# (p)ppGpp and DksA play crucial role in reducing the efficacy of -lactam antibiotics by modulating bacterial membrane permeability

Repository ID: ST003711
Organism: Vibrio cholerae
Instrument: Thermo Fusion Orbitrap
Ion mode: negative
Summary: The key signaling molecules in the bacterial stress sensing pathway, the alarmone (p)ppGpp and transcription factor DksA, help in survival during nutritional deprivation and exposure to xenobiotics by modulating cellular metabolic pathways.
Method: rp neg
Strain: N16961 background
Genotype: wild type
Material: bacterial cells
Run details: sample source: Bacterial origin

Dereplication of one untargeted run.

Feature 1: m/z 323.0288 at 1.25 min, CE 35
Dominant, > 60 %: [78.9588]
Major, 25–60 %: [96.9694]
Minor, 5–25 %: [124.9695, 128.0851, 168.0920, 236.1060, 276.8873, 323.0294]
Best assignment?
The ion is C9H12N2O9P-. Possibly formed in the source. Confidence 0.95.
Fragment ions: 78.9588 = O3P-; 96.9694 = H2O4P-; 323.0294 = precursor

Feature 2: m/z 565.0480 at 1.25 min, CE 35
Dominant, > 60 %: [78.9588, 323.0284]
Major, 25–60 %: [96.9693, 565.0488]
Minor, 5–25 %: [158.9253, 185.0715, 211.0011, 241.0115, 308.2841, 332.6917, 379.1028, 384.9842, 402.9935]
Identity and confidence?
Putatively Uridine diphosphate glucose (C15H24N2O17P2, [M-H]-): c1cc(O)nc(=O)n1C1OC(COP(=O)(O)OP(=O)(O)OC2OC(CO)C(O)C(O)C2O)C(O)C1O Stereochemistry is not determined. Belongs to Nucleosides, nucleotides, and analogues / Pyrimidine nucleotides.
Fragment ions: 78.9588 = O3P-; 96.9693 = H2O4P-; 211.0011 = C5H8O7P-; 241.0115 = C6H10O8P-; 323.0284 = C9H12N2O9P-; 384.9842 = C9H11N2O11P2-; 402.9935 = C9H13N2O12P2-; 565.0488 = precursor

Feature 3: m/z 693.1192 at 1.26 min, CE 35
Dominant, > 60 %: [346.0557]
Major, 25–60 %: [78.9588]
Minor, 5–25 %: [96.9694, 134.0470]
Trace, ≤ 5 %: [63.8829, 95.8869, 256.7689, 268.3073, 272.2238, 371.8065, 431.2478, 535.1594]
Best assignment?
The ion is C20H27N10O14P2-. Likely class: Purine nucleotides. Confidence 0.98.
Fragment ions: 78.9588 = O3P-; 96.9694 = H2O4P-; 134.0470 = C5H4N5-

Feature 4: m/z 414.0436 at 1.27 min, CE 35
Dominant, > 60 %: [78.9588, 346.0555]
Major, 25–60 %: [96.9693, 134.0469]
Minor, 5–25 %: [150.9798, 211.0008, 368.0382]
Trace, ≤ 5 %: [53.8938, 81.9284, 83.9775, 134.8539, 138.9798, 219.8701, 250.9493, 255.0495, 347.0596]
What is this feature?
The ion is C11H14N5NaO9P-. This ion alone may not settle the call. Confidence 0.91.
Fragment ions: 78.9588 = O3P-; 96.9693 = H2O4P-; 150.9798 = C3H4O5P-; 346.0555 = C10H13N5O7P-

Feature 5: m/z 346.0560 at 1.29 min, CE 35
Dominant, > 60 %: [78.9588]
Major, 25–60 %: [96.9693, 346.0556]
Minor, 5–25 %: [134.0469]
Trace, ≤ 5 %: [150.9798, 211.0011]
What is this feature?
[M-H]-, C10H14N5O7P, OP(=O)(O)OCC1OC(n2cnc3c(N)ncnc32)C(O)C1O, adenosine 5'-monophosphate [level 2] Alternative with the same formula: 3'-AMP (Nc1ncnc2c1ncn2C1OC(CO)C(OP(=O)(O)O)C1O). Belongs to Purine nucleotides. Possibly an in-source product of 4.
Fragment ions: 78.9588 = O3P-; 96.9693 = H2O4P-; 134.0469 = C5H4N5-; 150.9798 = C3H4O5P-; 211.0011 = C5H8O7P-; 346.0556 = precursor

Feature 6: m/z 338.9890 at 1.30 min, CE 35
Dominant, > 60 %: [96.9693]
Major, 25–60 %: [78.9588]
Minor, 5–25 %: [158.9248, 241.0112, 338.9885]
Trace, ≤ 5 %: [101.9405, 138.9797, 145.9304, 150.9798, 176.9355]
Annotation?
Likely formula C6H14O12P2 ([M-H]-, ion C6H13O12P2-). Likely class: Organooxygen compounds. Confidence 0.99.
Structure candidates for C6H14O12P2 [M-H]-, most likely first: Fosfructose, O=P(O)(O)OCC1OC(O)(COP(=O)(O)O)C(O)C1O 0.30; 1,6-di-O-phosphono-fructose, O=C(COP(=O)(O)O)C(O)C(O)C(O)COP(=O)(O)O 0.14; Fructose 2,6-bisphosphate, O=P(O)(O)OCC1OC(CO)(OP(=O)(O)O)C(O)C1O 0.13; none of these 0.43
Fragment ions: 78.9588 = O3P-; 96.9693 = H2O4P-; 241.0112 = C6H10O8P-; 338.9885 = precursor

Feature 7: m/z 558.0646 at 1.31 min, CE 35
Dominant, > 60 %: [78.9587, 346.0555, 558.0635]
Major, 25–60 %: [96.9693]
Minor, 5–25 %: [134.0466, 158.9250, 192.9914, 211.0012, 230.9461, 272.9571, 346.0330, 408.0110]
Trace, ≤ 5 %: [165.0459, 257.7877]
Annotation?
Putatively Adenosine 5'-diphosphoribose (C15H23N5O14P2, [M-H]-): Nc1ncnc2c1ncn2C1OC(COP(=O)(O)OP(=O)(O)OCC2OC(O)C(O)C2O)C(O)C1O Could also be Nc1ncnc2c1ncn2C1OC(COP(=O)(O)OP(=O)(O)OCC(O)C(O)C(O)C=O)C(O)C1O.
Fragment ions: 78.9587 = O3P-; 96.9693 = H2O4P-; 134.0466 = C5H4N5-; 211.0012 = C5H8O7P-; 230.9461 = C3H5O8P2-; 346.0555 = C10H13N5O7P-; 408.0110 = C10H12N5O9P2-; 558.0635 = precursor

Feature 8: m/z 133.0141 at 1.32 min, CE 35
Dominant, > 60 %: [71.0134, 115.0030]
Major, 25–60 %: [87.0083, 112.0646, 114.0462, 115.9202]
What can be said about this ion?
The ion is C4H5O5-. Confidence 1.00.
Fragment ions: 71.0134 = C3H3O2-; 87.0083 = C3H3O3-; 115.0030 = C4H3O4-

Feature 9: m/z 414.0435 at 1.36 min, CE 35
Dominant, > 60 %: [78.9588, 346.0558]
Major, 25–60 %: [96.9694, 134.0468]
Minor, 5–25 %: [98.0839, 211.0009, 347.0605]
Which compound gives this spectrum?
The ion is C11H14N5NaO9P-. This ion alone may not settle the call. Confidence 0.91.
Fragment ions: 78.9588 = O3P-; 96.9694 = H2O4P-; 346.0558 = C10H13N5O7P-

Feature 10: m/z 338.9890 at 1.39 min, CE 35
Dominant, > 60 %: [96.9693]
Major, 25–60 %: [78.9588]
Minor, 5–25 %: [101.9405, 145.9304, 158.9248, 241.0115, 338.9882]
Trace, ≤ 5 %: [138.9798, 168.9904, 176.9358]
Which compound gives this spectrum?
Likely formula C6H14O12P2 ([M-H]-, ion C6H13O12P2-). Likely class: Organooxygen compounds. Confidence 0.99.
Structure candidates for C6H14O12P2 [M-H]-, most likely first: Fosfructose, O=P(O)(O)OCC1OC(O)(COP(=O)(O)O)C(O)C1O 0.30; 1,6-di-O-phosphono-fructose, O=C(COP(=O)(O)O)C(O)C(O)C(O)COP(=O)(O)O 0.14; Fructose 2,6-bisphosphate, O=P(O)(O)OCC1OC(CO)(OP(=O)(O)O)C(O)C1O 0.13; none of these 0.43
Fragment ions: 78.9588 = O3P-; 96.9693 = H2O4P-; 241.0115 = C6H10O8P-; 338.9882 = precursor

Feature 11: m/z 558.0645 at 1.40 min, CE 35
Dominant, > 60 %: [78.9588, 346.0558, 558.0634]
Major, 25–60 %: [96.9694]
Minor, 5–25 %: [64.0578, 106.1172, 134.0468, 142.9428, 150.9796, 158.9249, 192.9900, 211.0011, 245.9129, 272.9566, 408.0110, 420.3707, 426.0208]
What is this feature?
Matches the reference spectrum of Adenosine 5'-diphosphoribose. Formula C15H23N5O14P2, ion [M-H]-, structure n1(C2OC(COP(=O)(O)OP(=O)(O)OCC3OC(O)C(O)C3O)C(O)C2O)cnc2c(N)ncnc21. Could also be Nc1ncnc2c1ncn2C1OC(COP(=O)(O)OP(=O)(O)OCC(O)C(O)C(O)C=O)C(O)C1O. Compound class: Nucleosides, nucleotides, and analogues > Purine nucleotides.
Fragment ions: 78.9588 = O3P-; 96.9694 = H2O4P-; 134.0468 = C5H4N5-; 150.9796 = C3H4O5P-; 192.9900 = C5H6O6P-; 211.0011 = C5H8O7P-; 272.9566 = C5H7O9P2-; 408.0110 = C10H12N5O9P2-; 426.0208 = C10H14N5O10P2-; 558.0634 = precursor

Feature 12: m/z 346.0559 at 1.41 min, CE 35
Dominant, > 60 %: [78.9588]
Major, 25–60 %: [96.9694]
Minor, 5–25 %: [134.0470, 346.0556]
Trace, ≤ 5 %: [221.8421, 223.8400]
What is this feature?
[M-H]-, C10H14N5O7P, Nc1ncnc2c1ncn2C1OC(COP(=O)(O)O)C(O)C1O, adenosine 5'-monophosphate [level 2] The spectrum does not separate it from 2'-Deoxyguanosine 5'-monophosphate (Nc1nc(=O)c2ncn(C3CC(O)C(COP(=O)(O)O)O3)c2[nH]1). Compound class: Nucleosides, nucleotides, and analogues > Purine nucleotides. Possibly an in-source product of 9.
Fragment ions: 78.9588 = O3P-; 96.9694 = H2O4P-; 134.0470 = C5H4N5-; 346.0556 = precursor
